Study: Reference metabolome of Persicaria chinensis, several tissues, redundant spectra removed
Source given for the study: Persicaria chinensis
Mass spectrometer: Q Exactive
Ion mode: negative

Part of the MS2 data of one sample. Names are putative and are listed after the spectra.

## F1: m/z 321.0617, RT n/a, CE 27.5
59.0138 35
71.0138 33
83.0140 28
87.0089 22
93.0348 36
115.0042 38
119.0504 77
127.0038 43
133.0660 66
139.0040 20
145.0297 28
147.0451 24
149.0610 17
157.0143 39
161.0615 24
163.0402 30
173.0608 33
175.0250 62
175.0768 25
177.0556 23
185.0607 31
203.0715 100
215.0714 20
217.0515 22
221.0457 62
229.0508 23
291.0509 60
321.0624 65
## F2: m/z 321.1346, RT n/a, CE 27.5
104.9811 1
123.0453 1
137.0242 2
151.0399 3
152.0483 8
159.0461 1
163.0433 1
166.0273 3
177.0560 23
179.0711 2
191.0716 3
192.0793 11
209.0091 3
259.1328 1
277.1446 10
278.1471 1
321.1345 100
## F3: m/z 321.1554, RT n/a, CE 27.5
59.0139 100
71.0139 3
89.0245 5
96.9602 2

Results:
F1 (321.0617): Composition C15H13O8-; not identified further.
Assigned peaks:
  m/z 59.0138 C2H3O2-
  m/z 71.0138 C3H3O2-
  m/z 83.0140 C4H3O2-
  m/z 87.0089 C3H3O3-
  m/z 93.0348 C6H5O-
  m/z 115.0042 C4H3O4-
  m/z 119.0504 C8H7O-
  m/z 127.0038 C5H3O4-
  m/z 133.0660 C9H9O-
  m/z 145.0297 C9H5O2-
  m/z 147.0451 C9H7O2-
  m/z 149.0610 C9H9O2-
  m/z 157.0143 C6H5O5-
  m/z 161.0615 C10H9O2-
  m/z 163.0402 C9H7O3-
  m/z 173.0608 C11H9O2-
  m/z 175.0250 C6H7O6-
  m/z 175.0768 C11H11O2-
  m/z 177.0556 C10H9O3-
  m/z 185.0607 C12H9O2-
  m/z 203.0715 C12H11O3-
  m/z 215.0714 C13H11O3-
  m/z 217.0515 C12H9O4-
  m/z 221.0457 C11H9O5-
  m/z 229.0508 C13H9O4- loss of C2H4O4
  m/z 291.0509 C14H11O7- loss of CH2O
  m/z 321.0624 C15H13O8- (precursor)
F2 (321.1346): Composition C17H21O6-; not identified further. Estimated probability 1.00.
Assigned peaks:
  m/z 123.0453 C7H7O2-
  m/z 137.0242 C7H5O3-
  m/z 151.0399 C8H7O3-
  m/z 152.0483 C8H8O3-•
  m/z 159.0461 C10H7O2-
  m/z 166.0273 C8H6O4-•
  m/z 177.0560 C10H9O3-
  m/z 179.0711 C10H11O3-
  m/z 191.0716 C11H11O3-
  m/z 192.0793 C11H12O3-•
  m/z 209.0091 C9H5O6-
  m/z 277.1446 C16H21O4- loss of CO2
  m/z 321.1345 C17H21O6- (precursor)
F3 (321.1554): C14H25O8-; most likely C14H26O8 as [M-H]-. No structure assigned.
Assigned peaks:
  m/z 59.0139 C2H3O2-
  m/z 89.0245 C3H5O3-
